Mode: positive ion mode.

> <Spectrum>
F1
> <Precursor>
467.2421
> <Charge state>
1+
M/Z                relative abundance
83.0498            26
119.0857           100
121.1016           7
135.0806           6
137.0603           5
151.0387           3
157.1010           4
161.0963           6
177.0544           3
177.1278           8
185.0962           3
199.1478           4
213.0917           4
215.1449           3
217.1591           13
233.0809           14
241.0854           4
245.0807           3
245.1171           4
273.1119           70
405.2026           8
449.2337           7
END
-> Best ion formula, uncertain: C28H35O6+. Elutes at 276 s.
Fragment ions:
449.2337 C28H33O5+ (loss of H2O)
273.1119 C16H17O4+
245.1171 C15H17O3+
241.0854 C15H13O3+
233.0809 C13H13O4+
217.1591 C15H21O+
199.1478 C15H19+
177.1278 C12H17O+
161.0963 C11H13O+
137.0603 C8H9O2+
135.0806 C9H11O+
121.1016 C9H13+
119.0857 C9H11+
83.0498 C5H7O+

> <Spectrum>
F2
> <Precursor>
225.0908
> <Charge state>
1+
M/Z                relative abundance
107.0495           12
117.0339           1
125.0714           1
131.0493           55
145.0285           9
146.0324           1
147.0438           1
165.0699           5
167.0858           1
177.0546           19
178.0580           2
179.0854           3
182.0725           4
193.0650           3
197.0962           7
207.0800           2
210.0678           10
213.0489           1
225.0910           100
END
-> Ion formula C15H13O2+; adduct and structure open. Elutes at 279 s.
Fragment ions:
225.0910 C15H13O2+ (precursor)
210.0678 C14H10O2+•
197.0962 C14H13O+ (loss of CO)
193.0650 C14H9O+ (loss of CH4O)
179.0854 C14H11+ (loss of CH2O2)
165.0699 C13H9+ (loss of C2H4O2)
145.0285 C9H5O2+ (loss of C6H8)
131.0493 C9H7O+ (loss of C6H6O)
107.0495 C7H7O+

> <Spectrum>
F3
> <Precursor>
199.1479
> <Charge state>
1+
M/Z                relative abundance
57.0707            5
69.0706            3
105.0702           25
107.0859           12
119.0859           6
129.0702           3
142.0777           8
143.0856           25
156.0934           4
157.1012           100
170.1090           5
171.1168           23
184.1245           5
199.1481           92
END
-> Ion formula C15H19+; adduct and structure open. Elutes at 282 s.
Fragment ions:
199.1481 C15H19+ (precursor)
171.1168 C13H15+ (loss of C2H4)
157.1012 C12H13+ (loss of C3H6)
143.0856 C11H11+ (loss of C4H8)
119.0859 C9H11+ (loss of C6H8)
107.0859 C8H11+ (loss of C7H8)
105.0702 C8H9+ (loss of C7H10)
57.0707 C4H9+

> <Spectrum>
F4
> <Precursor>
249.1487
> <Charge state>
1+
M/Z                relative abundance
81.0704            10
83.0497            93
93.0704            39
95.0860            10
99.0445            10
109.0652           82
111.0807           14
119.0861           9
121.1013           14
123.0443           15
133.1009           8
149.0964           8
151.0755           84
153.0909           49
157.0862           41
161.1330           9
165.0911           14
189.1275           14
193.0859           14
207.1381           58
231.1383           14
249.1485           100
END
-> Ion formula C15H21O3+; adduct and structure open. Elutes at 283 s.
Fragment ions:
249.1485 C15H21O3+ (precursor)
231.1383 C15H19O2+ (loss of H2O)
207.1381 C13H19O2+ (loss of C2H2O)
193.0859 C11H13O3+ (loss of C4H8)
189.1275 C13H17O+ (loss of C2H4O2)
165.0911 C10H13O2+ (loss of C5H8O)
161.1330 C12H17+ (loss of C3H4O3)
157.0862 C8H13O3+ (loss of C7H8)
153.0909 C9H13O2+ (loss of C6H8O)
151.0755 C9H11O2+ (loss of C6H10O)
149.0964 C10H13O+
133.1009 C10H13+
123.0443 C7H7O2+
121.1013 C9H13+
119.0861 C9H11+
111.0807 C7H11O+
109.0652 C7H9O+
99.0445 C5H7O2+
95.0860 C7H11+
93.0704 C7H9+
83.0497 C5H7O+
81.0704 C6H9+

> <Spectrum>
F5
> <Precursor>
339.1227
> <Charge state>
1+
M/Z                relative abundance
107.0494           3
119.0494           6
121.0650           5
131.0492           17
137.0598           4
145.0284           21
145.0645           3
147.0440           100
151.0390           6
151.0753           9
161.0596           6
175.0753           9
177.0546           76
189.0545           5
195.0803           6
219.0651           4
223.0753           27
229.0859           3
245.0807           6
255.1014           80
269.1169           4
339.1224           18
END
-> [M+H]+ of Demethoxycurcumin (C20H18O5); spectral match. COc1cc(C=CC(=O)CC(=O)C=Cc2ccc(O)cc2)ccc1O. Elutes at 288 s.
Fragment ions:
339.1224 C20H19O5+ (precursor)
269.1169 C17H17O3+ (loss of C3H2O2)
255.1014 C16H15O3+ (loss of C4H4O2)
229.0859 C14H13O3+
223.0753 C15H11O2+
219.0651 C12H11O4+ (piece *C(=O)CC(=O)C=Cc1ccc(O)c(OC)c1)
195.0803 C14H11O+
189.0545 C11H9O3+
177.0546 C10H9O3+ feruloyl acylium
175.0753 C11H11O2+
161.0596 C10H9O2+ (piece *CC(=O)C=Cc1ccc(O)cc1)
151.0753 C9H11O2+
151.0390 C8H7O3+
147.0440 C9H7O2+ coumaroyl acylium
145.0645 C10H9O+
145.0284 C9H5O2+
137.0598 C8H9O2+
131.0492 C9H7O+
121.0650 C8H9O+ (piece *C=Cc1ccc(O)cc1)
119.0494 C8H7O+ (piece *C=Cc1ccc(O)cc1)
107.0494 C7H7O+

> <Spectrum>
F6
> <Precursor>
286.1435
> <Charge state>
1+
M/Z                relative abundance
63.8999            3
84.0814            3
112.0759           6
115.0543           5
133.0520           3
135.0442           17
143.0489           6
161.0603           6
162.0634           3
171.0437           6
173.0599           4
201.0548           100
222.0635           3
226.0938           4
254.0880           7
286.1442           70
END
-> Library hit: Piperine; C17H19NO3; [M+H]+; O=C(C=CC=Cc1ccc2c(c1)OCO2)N1CCCCC1. A positional isomer or stereoisomer could give the same spectrum. Compound class: Alkaloids and derivatives. Elutes at 291 s.
Fragment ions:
286.1442 C17H20NO3+ (precursor)
201.0548 C12H9O3+ (piece *C(=O)C=CC=Cc1ccc2c(c1)OCO2)
173.0599 C11H9O2+ (piece *C=CC=Cc1ccc2c(c1)OCO2)
171.0437 C11H7O2+
143.0489 C10H7O+
135.0442 C8H7O2+
115.0543 C9H7+
112.0759 C6H10NO+ (piece *C(=O)N1CCCCC1)
84.0814 C5H10N+ tetrahydropyridinium (piperidine type)

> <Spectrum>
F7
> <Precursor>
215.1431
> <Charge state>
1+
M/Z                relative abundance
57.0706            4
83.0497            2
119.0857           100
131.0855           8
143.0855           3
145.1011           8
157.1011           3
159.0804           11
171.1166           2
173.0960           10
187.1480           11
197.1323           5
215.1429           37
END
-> Ion formula C15H19O+; adduct and structure open. Elutes at 292 s.
Fragment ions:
215.1429 C15H19O+ (precursor)
197.1323 C15H17+ (loss of H2O)
187.1480 C14H19+ (loss of CO)
173.0960 C12H13O+ (loss of C3H6)
159.0804 C11H11O+ (loss of C4H8)
145.1011 C11H13+ (loss of C4H6O)
131.0855 C10H11+ (loss of C5H8O)
119.0857 C9H11+ (loss of C6H8O)
57.0706 C4H9+

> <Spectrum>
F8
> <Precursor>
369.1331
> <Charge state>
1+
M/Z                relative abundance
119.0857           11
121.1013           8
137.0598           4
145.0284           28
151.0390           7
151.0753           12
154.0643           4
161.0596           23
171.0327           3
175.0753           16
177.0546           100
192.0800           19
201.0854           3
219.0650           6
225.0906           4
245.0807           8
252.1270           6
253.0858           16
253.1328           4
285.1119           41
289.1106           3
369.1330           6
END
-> C21H20O6, seen as [M+H]+. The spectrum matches curcumin, COc1cc(C=CC(=O)CC(=O)C=Cc2ccc(O)c(OC)c2)ccc1O (MSI level 2). The spectrum does not separate it from COc1ccc(C=CC(=O)CC(=O)C=Cc2cccc(O)c2OC)cc1O. Elutes at 292 s.
Fragment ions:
369.1330 C21H21O6+ (precursor)
285.1119 C17H17O4+ (loss of C4H4O2)
253.0858 C16H13O3+
245.0807 C14H13O4+
225.0906 C15H13O2+
219.0650 C12H11O4+
177.0546 C10H9O3+
175.0753 C11H11O2+
161.0596 C10H9O2+
151.0753 C9H11O2+
151.0390 C8H7O3+
145.0284 C9H5O2+
137.0598 C8H9O2+

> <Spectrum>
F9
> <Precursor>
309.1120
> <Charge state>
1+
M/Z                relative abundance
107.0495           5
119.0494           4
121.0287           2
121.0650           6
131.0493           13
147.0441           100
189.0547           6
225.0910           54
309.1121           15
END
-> C19H16O4, seen as [M+H]+. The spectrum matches Bisdemethoxycurcumin, O=C(C=Cc1ccc(O)cc1)CC(=O)C=Cc1ccc(O)cc1 (MSI level 2). The spectrum does not separate it from 5-hydroxy-1,7-bis(4-hydroxyphenyl)hepta-1,4,6-trien-3-one (O=C(C=Cc1ccc(O)cc1)C=C(O)C=Cc1ccc(O)cc1). Class: Diarylheptanoids. Elutes at 294 s.
Fragment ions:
309.1121 C19H17O4+ (precursor)
225.0910 C15H13O2+ (loss of C4H4O2)
189.0547 C11H9O3+
147.0441 C9H7O2+
131.0493 C9H7O+
121.0650 C8H9O+
121.0287 C7H5O2+
119.0494 C8H7O+
107.0495 C7H7O+

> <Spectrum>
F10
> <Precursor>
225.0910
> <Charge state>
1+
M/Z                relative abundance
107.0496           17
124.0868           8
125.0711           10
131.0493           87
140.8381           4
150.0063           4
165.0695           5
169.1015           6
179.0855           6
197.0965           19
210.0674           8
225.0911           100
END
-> Ion formula C15H13O2+; adduct and structure open. Elutes at 296 s.
Fragment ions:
225.0911 C15H13O2+ (precursor)
197.0965 C14H13O+ (loss of CO)
179.0855 C14H11+ (loss of CH2O2)
169.1015 C13H13+ (loss of C2O2)
165.0695 C13H9+ (loss of C2H4O2)
131.0493 C9H7O+ (loss of C6H6O)
107.0496 C7H7O+

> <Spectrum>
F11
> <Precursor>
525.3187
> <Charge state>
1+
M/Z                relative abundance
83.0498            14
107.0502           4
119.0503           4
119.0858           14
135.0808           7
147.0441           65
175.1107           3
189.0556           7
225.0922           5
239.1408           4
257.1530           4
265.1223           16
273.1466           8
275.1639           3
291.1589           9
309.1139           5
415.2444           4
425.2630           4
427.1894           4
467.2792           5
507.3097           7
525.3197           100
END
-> C30H46NaO6+; most likely C30H46O6 as [M+Na]+. No structure assigned. Elutes at 298 s.
Fragment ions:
525.3197 C30H46NaO6+ (precursor)
507.3097 C30H44NaO5+ (loss of H2O)
291.1589 C17H23O4+
275.1639 C17H23O3+
273.1466 C15H22NaO3+
265.1223 C18H17O2+
257.1530 C17H21O2+
239.1408 C15H20NaO+
225.0922 C15H13O2+
189.0556 C11H9O3+
147.0441 C9H7O2+
135.0808 C9H11O+
119.0858 C9H11+
119.0503 C8H7O+
107.0502 C7H7O+
83.0498 C5H7O+

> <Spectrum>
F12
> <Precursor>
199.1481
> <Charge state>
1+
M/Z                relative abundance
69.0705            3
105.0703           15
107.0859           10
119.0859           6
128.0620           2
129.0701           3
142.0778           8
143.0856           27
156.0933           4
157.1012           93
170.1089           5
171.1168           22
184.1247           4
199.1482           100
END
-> Ion formula C15H19+; adduct and structure open. Elutes at 301 s.
Fragment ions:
199.1482 C15H19+ (precursor)
171.1168 C13H15+ (loss of C2H4)
157.1012 C12H13+ (loss of C3H6)
143.0856 C11H11+ (loss of C4H8)
119.0859 C9H11+ (loss of C6H8)
107.0859 C8H11+ (loss of C7H8)
105.0703 C8H9+ (loss of C7H10)

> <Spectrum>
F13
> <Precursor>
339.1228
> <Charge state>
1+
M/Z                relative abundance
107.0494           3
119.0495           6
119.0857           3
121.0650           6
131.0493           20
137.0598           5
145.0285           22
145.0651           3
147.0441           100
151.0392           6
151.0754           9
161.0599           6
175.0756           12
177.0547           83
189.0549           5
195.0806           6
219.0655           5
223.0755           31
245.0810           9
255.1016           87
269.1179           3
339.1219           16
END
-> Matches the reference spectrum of Demethoxycurcumin. Formula C20H18O5, ion [M+H]+, structure COc1cc(C=CC(=O)CC(=O)C=Cc2ccc(O)cc2)ccc1O. Elutes at 303 s.
Fragment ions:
339.1219 C20H19O5+ (precursor)
269.1179 C17H17O3+ (loss of C3H2O2)
255.1016 C16H15O3+ (loss of C4H4O2)
223.0755 C15H11O2+
219.0655 C12H11O4+ (piece *C(=O)CC(=O)C=Cc1ccc(O)c(OC)c1)
195.0806 C14H11O+
189.0549 C11H9O3+
177.0547 C10H9O3+ feruloyl acylium
175.0756 C11H11O2+
161.0599 C10H9O2+ (piece *CC(=O)C=Cc1ccc(O)cc1)
151.0754 C9H11O2+
151.0392 C8H7O3+
147.0441 C9H7O2+ coumaroyl acylium
145.0651 C10H9O+
145.0285 C9H5O2+
137.0598 C8H9O2+
131.0493 C9H7O+
121.0650 C8H9O+ (piece *C=Cc1ccc(O)cc1)
119.0495 C8H7O+ (piece *C=Cc1ccc(O)cc1)
107.0494 C7H7O+

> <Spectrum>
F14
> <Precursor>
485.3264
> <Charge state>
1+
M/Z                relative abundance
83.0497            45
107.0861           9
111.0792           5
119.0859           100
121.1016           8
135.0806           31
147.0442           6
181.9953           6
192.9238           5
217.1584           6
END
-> Ion formula C30H45O5+; adduct and structure open. Elutes at 304 s.
Fragment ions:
217.1584 C15H21O+
147.0442 C9H7O2+
135.0806 C9H11O+
121.1016 C9H13+
119.0859 C9H11+
107.0861 C8H11+
83.0497 C5H7O+

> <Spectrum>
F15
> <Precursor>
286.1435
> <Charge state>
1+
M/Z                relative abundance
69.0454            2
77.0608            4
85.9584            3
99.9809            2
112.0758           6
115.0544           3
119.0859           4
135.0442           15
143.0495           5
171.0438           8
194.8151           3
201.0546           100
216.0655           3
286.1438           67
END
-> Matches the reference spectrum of Piperine. Formula C17H19NO3, ion [M+H]+, structure O=C(C=CC=Cc1ccc2c(c1)OCO2)N1CCCCC1. Compound class: Alkaloids and derivatives. Elutes at 308 s.
Fragment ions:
286.1438 C17H20NO3+ (precursor)
201.0546 C12H9O3+ (piece *C(=O)C=CC=Cc1ccc2c(c1)OCO2)
171.0438 C11H7O2+
143.0495 C10H7O+
135.0442 C8H7O2+
115.0544 C9H7+
112.0758 C6H10NO+ (piece *C(=O)N1CCCCC1)

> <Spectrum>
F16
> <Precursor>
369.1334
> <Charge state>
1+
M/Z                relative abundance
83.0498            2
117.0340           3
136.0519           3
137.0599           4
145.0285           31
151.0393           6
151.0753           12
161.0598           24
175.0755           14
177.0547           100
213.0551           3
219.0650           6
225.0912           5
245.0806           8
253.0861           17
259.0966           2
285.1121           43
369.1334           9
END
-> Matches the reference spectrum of curcumin. Formula C21H20O6, ion [M+H]+, structure COc1cc(C=CC(=O)CC(=O)C=Cc2ccc(O)c(OC)c2)ccc1O. Could also be COc1cc(C=CC(=O)C=C(O)C=Cc2ccc(O)c(OC)c2)ccc1O. Class: Diarylheptanoids. Elutes at 308 s.
Fragment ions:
369.1334 C21H21O6+ (precursor)
285.1121 C17H17O4+ (loss of C4H4O2)
259.0966 C15H15O4+
253.0861 C16H13O3+
245.0806 C14H13O4+
225.0912 C15H13O2+
219.0650 C12H11O4+
213.0551 C13H9O3+
177.0547 C10H9O3+
175.0755 C11H11O2+
161.0598 C10H9O2+
151.0753 C9H11O2+
151.0393 C8H7O3+
145.0285 C9H5O2+
137.0599 C8H9O2+
117.0340 C8H5O+

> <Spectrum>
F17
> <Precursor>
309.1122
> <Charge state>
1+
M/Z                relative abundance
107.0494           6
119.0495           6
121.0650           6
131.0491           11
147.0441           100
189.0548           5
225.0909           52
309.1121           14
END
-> Level 2: Bisdemethoxycurcumin | C19H16O4 | [M+H]+ | O=C(C=Cc1ccc(O)cc1)CC(=O)C=Cc1ccc(O)cc1 Alternative with the same formula: 5-hydroxy-1,7-bis(4-hydroxyphenyl)hepta-1,4,6-trien-3-one (O=C(C=Cc1ccc(O)cc1)C=C(O)C=Cc1ccc(O)cc1). Class: Diarylheptanoids. Elutes at 310 s.
Fragment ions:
309.1121 C19H17O4+ (precursor)
225.0909 C15H13O2+ (loss of C4H4O2)
189.0548 C11H9O3+
147.0441 C9H7O2+
131.0491 C9H7O+
121.0650 C8H9O+
119.0495 C8H7O+
107.0494 C7H7O+

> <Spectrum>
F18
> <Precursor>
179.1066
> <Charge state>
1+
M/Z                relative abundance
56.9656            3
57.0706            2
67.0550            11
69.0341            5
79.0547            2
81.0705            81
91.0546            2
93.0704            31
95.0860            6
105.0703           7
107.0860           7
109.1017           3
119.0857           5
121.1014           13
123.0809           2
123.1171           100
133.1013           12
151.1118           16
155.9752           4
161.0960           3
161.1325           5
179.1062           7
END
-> Ion formula C11H15O2+; adduct and structure open. Elutes at 312 s.
Fragment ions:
179.1062 C11H15O2+ (precursor)
151.1118 C10H15O+ (loss of CO)
133.1013 C10H13+ (loss of CH2O2)
123.1171 C9H15+ (loss of C2O2)
121.1014 C9H13+ (loss of C2H2O2)
119.0857 C9H11+ (loss of C2H4O2)
107.0860 C8H11+ (loss of C3H4O2)
105.0703 C8H9+ (loss of C3H6O2)
95.0860 C7H11+ (loss of C4H4O2)
93.0704 C7H9+ (loss of C4H6O2)
81.0705 C6H9+ (loss of C5H6O2)
69.0341 C4H5O+
67.0550 C5H7+

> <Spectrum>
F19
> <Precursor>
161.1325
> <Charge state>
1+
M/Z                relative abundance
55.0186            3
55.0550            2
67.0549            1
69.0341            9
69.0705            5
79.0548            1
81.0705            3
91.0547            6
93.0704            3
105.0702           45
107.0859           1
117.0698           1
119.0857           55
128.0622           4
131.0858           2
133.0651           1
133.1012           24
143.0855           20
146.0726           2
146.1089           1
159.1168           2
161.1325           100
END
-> Ion formula C12H17+; adduct and structure open. Elutes at 313 s.
Fragment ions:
161.1325 C12H17+ (precursor)
133.1012 C10H13+ (loss of C2H4)
131.0858 C10H11+ (loss of C2H6)
119.0857 C9H11+ (loss of C3H6)
105.0702 C8H9+ (loss of C4H8)
93.0704 C7H9+ (loss of C5H8)
91.0547 C7H7+ (loss of C5H10)
81.0705 C6H9+ (loss of C6H8)
69.0705 C5H9+ (loss of C7H8)
55.0550 C4H7+

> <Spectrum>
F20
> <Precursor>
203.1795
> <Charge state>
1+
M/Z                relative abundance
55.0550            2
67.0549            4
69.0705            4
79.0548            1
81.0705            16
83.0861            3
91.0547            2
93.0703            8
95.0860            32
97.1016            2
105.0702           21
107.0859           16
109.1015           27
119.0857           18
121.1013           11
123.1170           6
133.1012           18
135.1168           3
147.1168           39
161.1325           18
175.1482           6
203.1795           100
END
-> Ion formula C15H23+; adduct and structure open. Elutes at 316 s.
Fragment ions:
203.1795 C15H23+ (precursor)
175.1482 C13H19+ (loss of C2H4)
161.1325 C12H17+ (loss of C3H6)
147.1168 C11H15+ (loss of C4H8)
135.1168 C10H15+ (loss of C5H8)
133.1012 C10H13+ (loss of C5H10)
123.1170 C9H15+ (loss of C6H8)
121.1013 C9H13+ (loss of C6H10)
119.0857 C9H11+ (loss of C6H12)
109.1015 C8H13+ (loss of C7H10)
107.0859 C8H11+ (loss of C7H12)
105.0702 C8H9+ (loss of C7H14)
97.1016 C7H13+
95.0860 C7H11+
93.0703 C7H9+
91.0547 C7H7+
83.0861 C6H11+
81.0705 C6H9+
69.0705 C5H9+
67.0549 C5H7+
55.0550 C4H7+

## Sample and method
Organism listed for the study: Homo sapiens
MS platform: Q Exactive
Run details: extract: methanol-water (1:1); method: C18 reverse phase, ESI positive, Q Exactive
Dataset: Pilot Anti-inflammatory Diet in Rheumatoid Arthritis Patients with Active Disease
